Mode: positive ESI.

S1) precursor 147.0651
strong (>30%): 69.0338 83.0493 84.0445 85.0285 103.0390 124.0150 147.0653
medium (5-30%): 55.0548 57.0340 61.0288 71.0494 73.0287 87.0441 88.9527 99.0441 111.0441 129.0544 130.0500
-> Ion formula C6H11O4+; adduct and structure open. Elutes at 83 s.
Annotated peaks: 55.0548: C4H7+ loss of C2H4O4; 57.0340: C3H5O+ loss of C3H6O3; 61.0288: C2H5O2+ loss of C4H6O2; 69.0338: C4H5O+ loss of C2H6O3; 71.0494: C4H7O+ loss of C2H4O3; 73.0287: C3H5O2+ loss of C3H6O2; 83.0493: C5H7O+ loss of CH2O2 + H2O; 85.0285: C4H5O2+ loss of C2H6O2; 87.0441: C4H7O2+ loss of C2H4O2; 99.0441: C5H7O2+ loss of CH4O2; 103.0390: C4H7O3+ loss of C2H4O; 111.0441: C6H7O2+ loss of 2 H2O; 129.0544: C6H9O3+ loss of H2O; 147.0653: C6H11O4+ precursor

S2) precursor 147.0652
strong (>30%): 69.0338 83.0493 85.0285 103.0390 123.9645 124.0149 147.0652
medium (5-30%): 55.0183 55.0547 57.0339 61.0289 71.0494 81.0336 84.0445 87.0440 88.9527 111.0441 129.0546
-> Ion formula C6H11O4+; adduct and structure open. May be an in-source fragment. Elutes at 128 s.
Annotated peaks: 55.0183: C3H3O+ loss of C3H8O3; 55.0547: C4H7+ loss of C2H4O4; 57.0339: C3H5O+ loss of C3H6O3; 61.0289: C2H5O2+ loss of C4H6O2; 69.0338: C4H5O+ loss of C2H6O3; 71.0494: C4H7O+ loss of C2H4O3; 81.0336: C5H5O+ loss of CH6O3; 83.0493: C5H7O+ loss of CH2O2 + H2O; 85.0285: C4H5O2+ loss of C2H6O2; 87.0440: C4H7O2+ loss of C2H4O2; 103.0390: C4H7O3+ loss of C2H4O; 111.0441: C6H7O2+ loss of 2 H2O; 129.0546: C6H9O3+ loss of H2O; 147.0652: C6H11O4+ precursor

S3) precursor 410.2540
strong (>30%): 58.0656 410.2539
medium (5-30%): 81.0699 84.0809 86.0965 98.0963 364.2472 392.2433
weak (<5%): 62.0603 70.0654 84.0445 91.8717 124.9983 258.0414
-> Best ion formula, uncertain: C22H36NO6+. Elutes at 115 s.
Annotated peaks: 58.0656: C3H8N+; 62.0603: C2H8NO+; 70.0654: C4H8N+; 81.0699: C6H9+; 84.0445: C4H6NO+; 84.0809: C5H10N+; 86.0965: C5H12N+; 98.0963: C6H12N+; 364.2472: C21H34NO4+ loss of CH2O2; 392.2433: C22H34NO5+ loss of H2O; 410.2539: C22H36NO6+ precursor

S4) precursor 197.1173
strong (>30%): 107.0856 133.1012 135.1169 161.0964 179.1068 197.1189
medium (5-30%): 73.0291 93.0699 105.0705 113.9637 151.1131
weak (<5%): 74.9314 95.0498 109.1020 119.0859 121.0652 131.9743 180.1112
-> Level 2: Loliolide | C11H16O3 | [M+H]+ | CC1(C)CC(O)CC2(C)OC(=O)C=C12. Elutes at 122 s.
Annotated peaks: 93.0699: C7H9+ loss of C4H8O3; 95.0498: C6H7O+ loss of C5H10O2; 105.0705: C8H9+ loss of C3H8O3; 107.0856: C8H11+ loss of C3H6O3; 109.1020: C8H13+ loss of C3H4O3; 119.0859: C9H11+ loss of C2H6O3; 121.0652: C8H9O+ loss of C3H8O2; 133.1012: C10H13+ loss of CH2O2 + H2O; 135.1169: C10H15+ loss of CH2O3; 161.0964: C11H13O+ loss of 2 H2O; 179.1068: C11H15O2+ loss of H2O; 197.1189: C11H17O3+ precursor

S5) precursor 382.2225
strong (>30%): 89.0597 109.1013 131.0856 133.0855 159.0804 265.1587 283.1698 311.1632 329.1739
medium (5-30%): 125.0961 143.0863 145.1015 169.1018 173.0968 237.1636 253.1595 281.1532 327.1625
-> Ion C20H32NO6+, likely [M+NH4]+ of C20H28O6; structure open. Elutes at 136 s.
Annotated peaks: 89.0597: C4H9O2+; 109.1013: C8H13+; 125.0961: C8H13O+; 131.0856: C10H11+; 133.0855: C6H13O3+; 143.0863: C11H11+; 145.1015: C11H13+; 159.0804: C11H11O+; 169.1018: C13H13+; 173.0968: C12H13O+; 237.1636: C18H21+ loss of C2H11NO6; 253.1595: C18H21O+ loss of C2H11NO5; 265.1587: C19H21O+ loss of CH11NO5; 281.1532: C19H21O2+ loss of CH11NO4; 283.1698: C19H23O2+ loss of CH9NO4; 311.1632: C20H23O3+ loss of H9NO3; 329.1739: C20H25O4+ loss of 2 H2O + NH3

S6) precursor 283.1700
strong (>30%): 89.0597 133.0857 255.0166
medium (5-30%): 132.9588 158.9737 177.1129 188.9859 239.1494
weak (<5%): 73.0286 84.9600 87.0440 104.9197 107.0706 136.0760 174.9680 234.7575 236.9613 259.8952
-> No confident match or formula. Elutes at 81 s.

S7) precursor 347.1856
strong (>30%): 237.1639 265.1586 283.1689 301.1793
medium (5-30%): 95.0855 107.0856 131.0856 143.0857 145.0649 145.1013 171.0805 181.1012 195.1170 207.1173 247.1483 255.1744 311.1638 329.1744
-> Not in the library, but it fragments like 7beta,18-Dihydroxykaurenolide (C=C1CC23CC1CCC2C1(C)CCCC2(CO)C(=O)OC(C21)C3O) offset by +13.9793 = +O -H2. Formula C20H26O5, [M+H]+. The scaffold is a hypothesis. Elutes at 138 s.
Annotated peaks: 95.0855: C7H11+; 107.0856: C8H11+; 131.0856: C10H11+; 143.0857: C11H11+; 145.0649: C10H9O+; 145.1013: C11H13+; 171.0805: C12H11O+ loss of C8H16O4; 181.1012: C14H13+ loss of C6H14O5; 195.1170: C15H15+ loss of C5H12O5; 255.1744: C18H23O+ loss of C2H4O4; 265.1586: C19H21O+ loss of CH6O4; 283.1689: C19H23O2+ loss of CH2O2 + H2O; 301.1793: C19H25O3+ loss of CH2O2; 329.1744: C20H25O4+ loss of H2O

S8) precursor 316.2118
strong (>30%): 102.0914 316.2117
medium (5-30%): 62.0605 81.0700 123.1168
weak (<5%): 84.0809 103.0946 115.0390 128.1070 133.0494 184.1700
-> Ion C16H30NO5+, likely [M+H]+ of C16H29NO5; structure open. Elutes at 100 s.
Ranked candidates for C16H29NO5 [M+H]+: COC(=O)CCC(=O)OCCN1C(C)(C)CC(O)CC1(C)C (11%); CC1(C)CC(OC(=O)CCCC(=O)O)CC(C)(C)N1CCO (in silico) (3%); COC(=O)CCC(=O)OC1CC(C)(C)N(CCO)C(C)(C)C1 (in silico) (3%); other (83%)
Annotated peaks: 62.0605: C2H8NO+; 81.0700: C6H9+; 102.0914: C5H12NO+; 123.1168: C9H15+ loss of C7H15NO5; 316.2117: C16H30NO5+ precursor

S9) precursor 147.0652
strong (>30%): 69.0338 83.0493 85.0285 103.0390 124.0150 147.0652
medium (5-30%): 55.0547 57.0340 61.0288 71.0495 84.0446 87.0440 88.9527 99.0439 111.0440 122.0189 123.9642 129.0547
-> Ion formula C6H11O4+; adduct and structure open. Elutes at 117 s.
Annotated peaks: 55.0547: C4H7+ loss of C2H4O4; 57.0340: C3H5O+ loss of C3H6O3; 61.0288: C2H5O2+ loss of C4H6O2; 69.0338: C4H5O+ loss of C2H6O3; 71.0495: C4H7O+ loss of C2H4O3; 83.0493: C5H7O+ loss of CH2O2 + H2O; 85.0285: C4H5O2+ loss of C2H6O2; 87.0440: C4H7O2+ loss of C2H4O2; 99.0439: C5H7O2+ loss of CH4O2; 103.0390: C4H7O3+ loss of C2H4O; 111.0440: C6H7O2+ loss of 2 H2O; 129.0547: C6H9O3+ loss of H2O; 147.0652: C6H11O4+ precursor

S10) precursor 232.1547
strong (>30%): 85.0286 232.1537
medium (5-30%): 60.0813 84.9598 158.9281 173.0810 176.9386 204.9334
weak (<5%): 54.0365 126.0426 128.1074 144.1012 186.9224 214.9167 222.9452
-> [M+H]+ of CAR 4:0, C11H21NO4 (rule-based lipid annotation). The spectrum gives chain length, not branching or attachment site. Elutes at 85 s.
Annotated peaks: 60.0813: C3H10N+ loss of C8H12O4; 85.0286: C4H5O2+ loss of C7H17NO2; 173.0810: C8H13O4+ loss of C3H9N; 232.1537: C11H22NO4+ precursor

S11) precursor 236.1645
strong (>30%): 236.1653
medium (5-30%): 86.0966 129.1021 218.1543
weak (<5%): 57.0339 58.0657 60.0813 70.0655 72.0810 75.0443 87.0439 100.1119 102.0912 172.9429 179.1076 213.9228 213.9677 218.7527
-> Ion formula C14H22NO2+; adduct and structure open. Elutes at 119 s.
Annotated peaks: 57.0339: C3H5O+ loss of C11H17NO; 58.0657: C3H8N+ loss of C11H14O2; 60.0813: C3H10N+ loss of C11H12O2; 70.0655: C4H8N+ loss of C10H14O2; 72.0810: C4H10N+ loss of C10H12O2; 75.0443: C3H7O2+ loss of C11H15N; 86.0966: C5H12N+ loss of C9H10O2; 87.0439: C4H7O2+ loss of C10H15N; 100.1119: C6H14N+ loss of C8H8O2; 102.0912: C5H12NO+ loss of C9H10O; 179.1076: C11H15O2+ loss of C3H7N; 218.1543: C14H20NO+ loss of H2O; 236.1653: C14H22NO2+ precursor

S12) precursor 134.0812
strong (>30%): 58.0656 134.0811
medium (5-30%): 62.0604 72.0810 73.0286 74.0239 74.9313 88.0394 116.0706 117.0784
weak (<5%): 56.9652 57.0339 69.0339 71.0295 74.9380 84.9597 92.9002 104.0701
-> Ion formula C5H12NO3+; adduct and structure open. Elutes at 101 s.
Annotated peaks: 58.0656: C3H8N+ loss of C2H4O3; 62.0604: C2H8NO+ loss of C3H4O2; 72.0810: C4H10N+ loss of CH2O3; 73.0286: C3H5O2+ loss of C2H7NO; 74.0239: C2H4NO2+ loss of C3H8O; 88.0394: C3H6NO2+ loss of C2H6O; 116.0706: C5H10NO2+ loss of H2O; 134.0811: C5H12NO3+ precursor

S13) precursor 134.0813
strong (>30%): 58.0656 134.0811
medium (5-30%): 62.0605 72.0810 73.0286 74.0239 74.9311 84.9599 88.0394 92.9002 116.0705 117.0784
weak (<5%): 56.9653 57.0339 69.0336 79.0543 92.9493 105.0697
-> Ion formula C5H12NO3+; adduct and structure open. Elutes at 122 s.
Annotated peaks: 57.0339: C3H5O+ loss of C2H7NO2; 58.0656: C3H8N+ loss of C2H4O3; 62.0605: C2H8NO+ loss of C3H4O2; 69.0336: C4H5O+ loss of CH7NO2; 72.0810: C4H10N+ loss of CH2O3; 73.0286: C3H5O2+ loss of C2H7NO; 74.0239: C2H4NO2+ loss of C3H8O; 88.0394: C3H6NO2+ loss of C2H6O; 116.0705: C5H10NO2+ loss of H2O; 134.0811: C5H12NO3+ precursor

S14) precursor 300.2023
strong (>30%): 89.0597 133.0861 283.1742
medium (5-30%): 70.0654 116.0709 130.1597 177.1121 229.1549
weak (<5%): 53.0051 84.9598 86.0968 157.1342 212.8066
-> C12H26O7, seen as [M+NH4]+; assigned to Hexaethylene glycol, OCCOCCOCCOCCOCCOCCO. Elutes at 77 s.
Ranked candidates for C12H26O7 [M+NH4]+: Hexaethylene glycol, OCCOCCOCCOCCOCCOCCO (98%); other (2%)
Annotated peaks: 89.0597: C4H9O2+ from *CCOCCO; 133.0861: C6H13O3+ from *CCOCCOCCO; 283.1742: C12H27O7+ loss of NH3

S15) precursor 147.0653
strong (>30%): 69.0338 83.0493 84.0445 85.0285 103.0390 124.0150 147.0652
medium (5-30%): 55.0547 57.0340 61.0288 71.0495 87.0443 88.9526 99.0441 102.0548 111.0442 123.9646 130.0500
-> Ion formula C6H11O4+; adduct and structure open. Elutes at 93 s.
Annotated peaks: 55.0547: C4H7+ loss of C2H4O4; 57.0340: C3H5O+ loss of C3H6O3; 61.0288: C2H5O2+ loss of C4H6O2; 69.0338: C4H5O+ loss of C2H6O3; 71.0495: C4H7O+ loss of C2H4O3; 83.0493: C5H7O+ loss of CH2O2 + H2O; 85.0285: C4H5O2+ loss of C2H6O2; 87.0443: C4H7O2+ loss of C2H4O2; 99.0441: C5H7O2+ loss of CH4O2; 103.0390: C4H7O3+ loss of C2H4O; 111.0442: C6H7O2+ loss of 2 H2O; 147.0652: C6H11O4+ precursor

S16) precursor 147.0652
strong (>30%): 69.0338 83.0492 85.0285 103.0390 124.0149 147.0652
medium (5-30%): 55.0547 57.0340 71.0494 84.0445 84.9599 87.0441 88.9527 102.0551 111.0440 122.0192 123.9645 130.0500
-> Ion formula C6H11O4+; adduct and structure open. Elutes at 106 s.
Annotated peaks: 55.0547: C4H7+ loss of C2H4O4; 57.0340: C3H5O+ loss of C3H6O3; 69.0338: C4H5O+ loss of C2H6O3; 71.0494: C4H7O+ loss of C2H4O3; 83.0492: C5H7O+ loss of CH2O2 + H2O; 85.0285: C4H5O2+ loss of C2H6O2; 87.0441: C4H7O2+ loss of C2H4O2; 103.0390: C4H7O3+ loss of C2H4O; 111.0440: C6H7O2+ loss of 2 H2O; 147.0652: C6H11O4+ precursor

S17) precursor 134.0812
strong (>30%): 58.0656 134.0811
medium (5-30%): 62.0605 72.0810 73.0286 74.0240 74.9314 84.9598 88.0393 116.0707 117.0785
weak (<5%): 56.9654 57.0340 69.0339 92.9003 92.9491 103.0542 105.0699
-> Ion formula C5H12NO3+; adduct and structure open. Elutes at 111 s.
Annotated peaks: 57.0340: C3H5O+ loss of C2H7NO2; 58.0656: C3H8N+ loss of C2H4O3; 62.0605: C2H8NO+ loss of C3H4O2; 72.0810: C4H10N+ loss of CH2O3; 73.0286: C3H5O2+ loss of C2H7NO; 74.0240: C2H4NO2+ loss of C3H8O; 88.0393: C3H6NO2+ loss of C2H6O; 116.0707: C5H10NO2+ loss of H2O; 134.0811: C5H12NO3+ precursor

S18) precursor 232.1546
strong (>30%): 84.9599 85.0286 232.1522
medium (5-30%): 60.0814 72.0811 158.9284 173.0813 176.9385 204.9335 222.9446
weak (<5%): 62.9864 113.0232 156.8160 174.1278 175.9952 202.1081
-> acylcarnitine; CAR 4:0; C11H21NO4; [M+H]+. Branching and the place of the chain on the backbone are not determined. Elutes at 97 s.
Annotated peaks: 60.0814: C3H10N+ loss of C8H12O4; 72.0811: C4H10N+ loss of C7H12O4; 85.0286: C4H5O2+ loss of C7H17NO2; 173.0813: C8H13O4+ loss of C3H9N; 232.1522: C11H22NO4+ precursor

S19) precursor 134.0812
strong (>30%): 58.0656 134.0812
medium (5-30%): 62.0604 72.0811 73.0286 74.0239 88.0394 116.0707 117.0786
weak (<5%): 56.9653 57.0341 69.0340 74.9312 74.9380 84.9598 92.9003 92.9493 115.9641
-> Ion formula C5H12NO3+; adduct and structure open. Elutes at 90 s.
Annotated peaks: 57.0341: C3H5O+ loss of C2H7NO2; 58.0656: C3H8N+ loss of C2H4O3; 62.0604: C2H8NO+ loss of C3H4O2; 69.0340: C4H5O+ loss of CH7NO2; 72.0811: C4H10N+ loss of CH2O3; 73.0286: C3H5O2+ loss of C2H7NO; 74.0239: C2H4NO2+ loss of C3H8O; 88.0394: C3H6NO2+ loss of C2H6O; 116.0707: C5H10NO2+ loss of H2O; 134.0812: C5H12NO3+ precursor

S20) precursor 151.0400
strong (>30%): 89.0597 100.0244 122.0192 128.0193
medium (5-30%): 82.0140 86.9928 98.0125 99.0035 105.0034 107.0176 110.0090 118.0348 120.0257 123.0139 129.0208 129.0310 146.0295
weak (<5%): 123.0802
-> Unassigned. Elutes at 98 s.

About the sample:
Source given for the study: environmental samples
Instrument: Q Exactive
Preparation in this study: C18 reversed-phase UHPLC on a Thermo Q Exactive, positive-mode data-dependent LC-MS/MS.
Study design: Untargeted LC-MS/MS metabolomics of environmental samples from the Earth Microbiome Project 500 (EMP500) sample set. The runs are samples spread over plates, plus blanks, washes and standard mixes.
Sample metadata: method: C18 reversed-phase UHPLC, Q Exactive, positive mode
Data set: EMP 500 Metabolomics
Accession: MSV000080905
